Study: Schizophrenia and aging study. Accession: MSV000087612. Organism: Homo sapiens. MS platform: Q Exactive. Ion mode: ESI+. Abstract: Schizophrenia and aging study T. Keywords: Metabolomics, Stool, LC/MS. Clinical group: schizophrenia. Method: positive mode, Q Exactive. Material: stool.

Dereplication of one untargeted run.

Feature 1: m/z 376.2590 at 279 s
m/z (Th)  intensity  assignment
57.0703  189  C4H9+
126.0551  18  C6H8NO2+
209.1285  86  C11H17N2O2+
218.1287  28  C12H16N3O+
275.1752  48  C16H23N2O2+
292.2016  72  C16H26N3O2+
293.1859  99  C16H25N2O3+
302.1861  204  C17H24N3O2+
303.1894  41
376.2592  999  C21H34N3O3+ precursor
ID: Ion formula C21H34N3O3+; adduct and structure open.

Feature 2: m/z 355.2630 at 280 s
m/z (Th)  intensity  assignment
81.0699  174  C6H9+
90.9766  187
145.1013  661  C11H13+
147.1169  215  C11H15+
149.1326  320  C11H17+
220.9342  159
309.2574  999  C23H33+
310.2609  220
337.2522  173  C24H33O+
355.2629  586  C24H35O2+ precursor
ID: Ion formula C24H35O2+; adduct and structure open. Likely class: Steroids and steroid derivatives. May be an in-source fragment.

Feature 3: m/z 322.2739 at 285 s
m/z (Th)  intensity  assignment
62.0604  999  C2H8NO+
67.0546  84  C5H7+
71.0857  63  C5H11+
81.0700  107  C6H9+
89.0598  62
95.0855  189  C7H11+
121.1013  121  C9H13+
135.1172  62  C10H15+
199.1700  214  C12H23O2+
322.2739  146  C20H36NO2+ precursor
ID: NAE 18:3, C20H35NO2, [M+H]+; N-acylethanolamine by its class-specific fragments.

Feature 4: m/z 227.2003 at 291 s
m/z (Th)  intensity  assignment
69.0701  374  C5H9+
81.0699  360  C6H9+
83.0856  483  C6H11+
95.0855  999  C7H11+
109.1012  788  C8H13+
121.1012  330  C9H13+
149.1326  299  C11H17+
151.1481  400  C11H19+
175.1482  371  C13H19+
191.1795  281  C14H23+
ID: Ion formula C14H27O2+; adduct and structure open.

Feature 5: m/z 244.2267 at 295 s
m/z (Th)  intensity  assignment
57.0703  116  C4H9+
62.0604  999  C2H8NO+
71.0858  63  C5H11+
81.0700  78  C6H9+
95.0855  113  C7H11+
109.1012  78  C8H13+
180.1749  63  C12H22N+
226.1799  203
227.2002  196  C14H27O2+
244.2260  118  C14H30NO2+ precursor
ID: Level 3: NAE 12:0 | C14H29NO2 | [M+H]+. Branching and the place of the chain on the backbone are not determined.

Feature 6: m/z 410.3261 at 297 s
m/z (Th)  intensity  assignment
81.0700  84  C6H9+
135.1170  102  C10H15+
175.1481  76  C13H19+
195.1382  80  C12H19O2+
215.1793  115  C16H23+
247.1690  73
321.2574  72  C24H33+
339.2679  147  C24H35O+
357.2785  999  C24H37O2+
358.2818  318
ID: Neutral formula C24H40O4 ([M+NH4]+); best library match Deoxycholic acid, SMILES CC(CCC(=O)O)C1CCC2C3CCC4CC(O)CCC4(C)C3CC(O)C12C. The spectrum does not separate it from ChenoDeoxyCholic acid (CC(CCC(=O)O)C1CCC2C3C(O)CC4CC(O)CCC4(C)C3CCC12C). Belongs to Steroids and steroid derivatives.

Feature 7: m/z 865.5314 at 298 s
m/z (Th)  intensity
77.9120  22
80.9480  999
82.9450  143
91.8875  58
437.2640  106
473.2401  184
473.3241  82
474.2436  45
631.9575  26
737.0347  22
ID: Unassigned.

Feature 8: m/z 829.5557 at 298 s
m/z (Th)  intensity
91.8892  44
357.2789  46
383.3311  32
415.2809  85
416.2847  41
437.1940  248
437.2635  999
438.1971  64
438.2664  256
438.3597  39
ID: No confident match or formula.

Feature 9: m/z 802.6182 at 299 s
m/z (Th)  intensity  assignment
175.1479  50  C13H19+
189.1642  40
215.1794  53  C16H23+
339.2676  111  C24H35O+
357.2787  999  C24H37O2+
358.2823  290
375.2889  60  C24H39O3+
411.3279  39
413.2637  39
775.4974  41
ID: Ion formula C48H84NO8+; adduct and structure open. Another ion of the same compound would help confirm this.

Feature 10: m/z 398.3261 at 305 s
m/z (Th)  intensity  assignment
60.0812  161  C3H10N+
64.9777  56
71.0858  54  C5H11+
85.0284  999  C4H5O2+
85.1011  56  C6H13+
86.0317  59
111.0444  48  C6H7O2+
129.0548  56  C6H9O3+
262.9220  41
398.3262  391  C23H44NO4+ precursor
ID: Ion formula C23H44NO4+; adduct and structure open. Likely class: Fatty Acyls.

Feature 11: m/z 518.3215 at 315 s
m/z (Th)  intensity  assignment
86.0964  175  C5H12N+
89.0596  44
95.0854  54  C7H11+
104.1069  999  C5H14NO+
105.1104  58
146.9819  225  C2H5NaO4P+
170.1540  63
313.2733  66  C19H37O3+
459.2472  165  C21H41NaO7P+
518.3232  104  C24H50NNaO7P+ precursor
ID: Level 3: C24H50NO7P | [M+Na]+ | LPC 16:0 or isomer. Compound class: lysophosphatidylcholine.

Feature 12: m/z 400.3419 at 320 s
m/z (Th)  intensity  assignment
60.0812  126  C3H10N+
85.0284  999  C4H5O2+
86.0318  42
128.9535  41
144.1019  34
341.2681  58  C20H37O4+
400.3419  369  C23H46NO4+ precursor
ID: Ion formula C23H46NO4+; adduct and structure open. Likely class: Fatty Acyls.

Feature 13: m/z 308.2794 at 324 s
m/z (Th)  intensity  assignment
57.0703  210  C4H9+
60.0448  104
69.0701  95  C5H9+
71.0858  318  C5H11+
85.1012  216  C6H13+
89.0597  999
90.9765  428
133.0862  226
151.0965  745  C6H15O4+
291.2528  197  C16H35O4+
ID: Likely formula C16H34O4 ([M+NH4]+, ion C16H38NO4+). Likely class: Organooxygen compounds.
Ranked candidates for C16H34O4 [M+NH4]+: 2-[2-(2-decoxyethoxy)ethoxy]ethanol, CCCCCCCCCCOCCOCCOCCO: 49%; 2-[2-[2-(8-methylnonoxy)ethoxy]ethoxy]ethanol, CC(C)CCCCCCCOCCOCCOCCO: 14%; 2-[2-[2-(3-methylnonoxy)ethoxy]ethoxy]ethanol, CCCCCCC(C)CCOCCOCCOCCO: 6%; 2-[2-[2-(7-methylnonoxy)ethoxy]ethoxy]ethanol, CCC(C)CCCCCCOCCOCCOCCO: 4%; other: 27%

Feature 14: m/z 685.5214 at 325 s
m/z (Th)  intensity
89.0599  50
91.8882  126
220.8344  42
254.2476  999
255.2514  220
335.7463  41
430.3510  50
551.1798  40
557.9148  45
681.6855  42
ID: Unassigned.

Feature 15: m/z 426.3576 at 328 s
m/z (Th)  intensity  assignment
60.0812  134  C3H10N+
81.0700  22
85.0284  999  C4H5O2+
86.0319  29
90.9765  33
95.0856  41  C7H11+
165.0910  24
355.2621  80
373.2739  32
426.3571  259  C25H48NO4+ precursor
ID: Ion formula C25H48NO4+; adduct and structure open.

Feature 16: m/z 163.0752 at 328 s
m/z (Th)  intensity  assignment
82.0137  39
91.8886  55
100.0243  127
105.0335  999  C7H5O+
106.0369  74
107.0603  63
113.9639  41
124.0873  36
140.0300  65
163.0752  337  C10H11O2+ precursor
ID: Ion formula C10H11O2+; adduct and structure open.
Ranked candidates: 3-hydroxypropyl benzoate, O=C(OCCCO)c1ccccc1 as [M+H-H2O]+: 5%; Benzoylacetone, CC(=O)CC(=O)c1ccccc1 as [M+H]+: 5%; Allyl benzoate, C=CCOC(=O)c1ccccc1 as [M+H]+: 4%; other: 86%

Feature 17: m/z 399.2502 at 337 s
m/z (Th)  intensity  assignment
55.0547  238  C4H7+
57.0703  557  C4H9+ from *CCCC
83.0856  290  C6H11+
98.9841  129  H4O4P+
101.0961  249  C6H13O+ from *CCOCCCC
128.9537  122
143.0105  139  C2H8O5P+
199.0733  999  C6H16O5P+
200.0766  84
299.1613  395  C12H28O6P+ from *OP(=O)(OCCOCCCC)OCCOCCCC
ID: [M+H]+ of C18H39O7P: Tri(butoxyethyl)phosphate, CCCCOCCOP(=O)(OCCOCCCC)OCCOCCCC.
Ranked candidates for C18H39O7P [M+H]+: Tri(butoxyethyl)phosphate, CCCCOCCOP(=O)(OCCOCCCC)OCCOCCCC: 95%; other: 5%

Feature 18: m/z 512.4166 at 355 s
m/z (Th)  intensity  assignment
87.0441  35
89.0597  999  C4H9O2+
90.0630  31
90.9766  25
133.0861  574  C6H13O3+
134.0894  42
177.1122  115  C8H17O4+
239.1485  25
327.2011  231  C14H31O8+
328.2046  41
ID: Likely formula C26H54O8 ([M+NH4]+, ion C26H58NO8+). Likely class: Organooxygen compounds.
Ranked candidates for C26H54O8 [M+NH4]+: Dodecylheptaglycol, CCCCCCCCCCCCOCCOCCOCCOCCOCCOCCOCCO: 30%; CCCCCCCCCCC(C)OCCOCCOCCOCCOCCOCCOCCO (in silico): 5%; other: 65%

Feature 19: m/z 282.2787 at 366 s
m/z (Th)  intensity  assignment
57.0703  190  C4H9+
60.0448  209  C2H6NO+
69.0701  267  C5H9+
81.0700  171  C6H9+
83.0856  212  C6H11+
90.9767  176
95.0855  117  C7H11+
97.1013  175  C7H13+
240.2679  191  C16H34N+
282.2790  999  C18H36NO+ precursor
ID: Ion formula C18H36NO+; adduct and structure open.
Ranked candidates: N-[(E)-hexadec-2-enyl]acetamide, CCCCCCCCCCCCCC=CCNC(C)=O as [M+H]+: 25%; N-[(2S,3R)-3-hydroxyhexadecan-2-yl]acetamide, CCCCCCCCCCCCCC(O)C(C)NC(C)=O as [M+H-H2O]+: 8%; other: 67%

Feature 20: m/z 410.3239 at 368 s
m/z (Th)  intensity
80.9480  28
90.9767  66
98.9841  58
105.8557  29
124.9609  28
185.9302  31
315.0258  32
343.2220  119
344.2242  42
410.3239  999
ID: Unknown.

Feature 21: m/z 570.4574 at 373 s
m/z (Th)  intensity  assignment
57.0703  26
87.0440  45  C4H7O2+
89.0597  999  C4H9O2+
90.0630  52
133.0861  587  C6H13O3+
134.0892  47
177.1121  143  C8H17O4+
221.1384  27
367.1982  112
371.2274  117  C16H35O9+
ID: Likely formula C29H60O9 ([M+NH4]+, ion C29H64NO9+). Likely class: Organooxygen compounds.
Ranked candidates for C29H60O9 [M+NH4]+: CCCCCCCCCCCC(C)OCCOCCOCCOCCOCCOCCOCCOCCO: 26%; CCCCCCCCCCCCCOCCOCCOCCOCCOCCOCCOCCOCCO: 14%; CCCCCCCCCCC(CC)OCCOCCOCCOCCOCCOCCOCCOCCO (in silico): 4%; CCCCCCC(CCCCCC)OCCOCCOCCOCCOCCOCCOCCOCCO (in silico): 3%; other: 53%

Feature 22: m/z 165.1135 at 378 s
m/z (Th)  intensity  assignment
59.0608  110  C2H7N2+
83.0604  179  C4H7N2+
84.9597  585
102.9702  90
107.0604  161  C6H7N2+
120.0809  74
124.0871  999  C6H10N3+
125.0711  145
148.0870  209  C8H10N3+
165.1136  212  C8H13N4+ precursor
ID: Ion formula C8H13N4+; adduct and structure open.

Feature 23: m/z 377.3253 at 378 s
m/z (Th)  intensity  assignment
89.0596  999
90.9766  387
97.0648  95  C6H9O+
107.0701  79  C4H11O3+
133.0860  516
158.9638  106
177.1124  76
184.8886  285
195.1231  500  C8H19O5+
242.8476  95
ID: Likely formula C21H44O5 ([M+H]+, ion C21H45O5+). Likely class: Organooxygen compounds.
Ranked candidates for C21H44O5 [M+H]+: 2-[2-[2-(2-tridecoxyethoxy)ethoxy]ethoxy]ethanol, CCCCCCCCCCCCCOCCOCCOCCOCCO: 46%; 2-[2-[2-[2-(11-methyldodecoxy)ethoxy]ethoxy]ethoxy]ethanol, CC(C)CCCCCCCCCCOCCOCCOCCOCCO: 3%; other: 51%

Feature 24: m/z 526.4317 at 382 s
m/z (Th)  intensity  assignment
71.0858  63  C5H11+
89.0597  999
91.8891  53
133.0861  671
177.1121  169
227.2005  178  C14H27O2+
323.1960  85
327.2010  255  C14H31O8+
368.6793  58
480.7417  58
ID: Likely formula C27H56O8 ([M+NH4]+, ion C27H60NO8+). Likely class: Organooxygen compounds.
Ranked candidates for C27H56O8 [M+NH4]+: CCCCCCCCCCCCCOCCOCCOCCOCCOCCOCCOCCO: 19%; CCCCCCCCCCCC(C)OCCOCCOCCOCCOCCOCCOCCO (in silico): 10%; other: 71%

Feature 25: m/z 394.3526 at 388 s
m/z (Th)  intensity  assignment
57.0704  71  C4H9+
71.0859  99  C5H11+
89.0597  999
90.9767  107
98.9843  89
107.0703  95  C4H11O3+
133.0861  472
195.1229  673  C8H19O5+
196.1264  103
382.9198  61
ID: Likely formula C21H44O5 ([M+NH4]+, ion C21H48NO5+). Likely class: Organooxygen compounds.
Ranked candidates for C21H44O5 [M+NH4]+: 2-[2-[2-(2-tridecoxyethoxy)ethoxy]ethoxy]ethanol, CCCCCCCCCCCCCOCCOCCOCCOCCO: 13%; 2-[2-[2-(2-tridecan-7-yloxyethoxy)ethoxy]ethoxy]ethanol, CCCCCCC(CCCCCC)OCCOCCOCCOCCO: 6%; CCCCCCCCCCCC(C)OCCOCCOCCOCCO (in silico): 4%; other: 77%

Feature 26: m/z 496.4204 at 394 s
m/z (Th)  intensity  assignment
71.0858  25
89.0597  999
90.0630  32
90.9766  26
133.0861  595
134.0894  49
177.1121  115
195.1230  30
283.1750  317  C12H27O7+
284.1785  47
ID: Likely formula C26H54O7 ([M+NH4]+, ion C26H58NO7+).
Ranked candidates for C26H54O7 [M+NH4]+: 3,6,9,12,15,18-Hexaoxadotriacontan-1-ol, CCCCCCCCCCCCCCOCCOCCOCCOCCOCCOCCO: 30%; CCCCCCCCCCCCC(C)OCCOCCOCCOCCOCCOCCO (in silico): 7%; other: 63%

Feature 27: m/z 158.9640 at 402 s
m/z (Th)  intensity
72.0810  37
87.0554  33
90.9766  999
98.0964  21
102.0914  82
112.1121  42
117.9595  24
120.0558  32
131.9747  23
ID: Not annotated.

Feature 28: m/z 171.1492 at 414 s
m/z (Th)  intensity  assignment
72.0445  89  C3H6NO+
72.0810  58  C4H10N+
89.0710  155  C3H9N2O+
100.1121  999  C6H14N+
101.1156  62
111.0916  55  C6H11N2+
113.1073  99  C6H13N2+
128.1437  102  C8H18N+
154.1340  55
171.1492  229  C9H19N2O+ precursor
ID: Likely formula C9H18N2O ([M+H]+, ion C9H19N2O+).
Ranked candidates for C9H18N2O [M+H]+: 3-amino-N-cyclohexylpropanamide, NCCC(=O)NC1CCCCC1: 4%; 1-Cyclohexyl-3-ethylurea, CCNC(=O)NC1CCCCC1: 4%; 2-amino-N-cyclohexylpropanamide, CC(N)C(=O)NC1CCCCC1: 3%; other: 89%

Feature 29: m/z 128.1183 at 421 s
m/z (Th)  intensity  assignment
59.0608  183  C2H7N2+
60.0448  98
70.0654  481  C4H8N+
83.0604  76  C4H7N2+
85.0761  361  C4H9N2+
86.0601  29
87.0917  31
111.0917  999  C6H11N2+
112.0951  72
128.1183  137  C6H14N3+ precursor
ID: Ion formula C6H14N3+; adduct and structure open.
Ranked candidates for C6H13N3 [M+H]+: 2-(2-methyl-4,5-dihydroimidazol-1-yl)ethanamine, CC1=NCCN1CCN: 10%; other: 90%

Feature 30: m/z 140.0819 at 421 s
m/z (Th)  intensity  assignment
58.0292  96  C2H4NO+
59.0608  85  C2H7N2+
71.0606  77  C3H7N2+
74.0966  531
95.0603  81  C5H7N2+
98.0713  999  C4H8N3+
99.0553  173  C4H7N2O+
116.9719  191
122.0714  453  C6H8N3+
140.0821  391  C6H10N3O+ precursor
ID: Likely formula C6H9N3O ([M+H]+, ion C6H10N3O+).
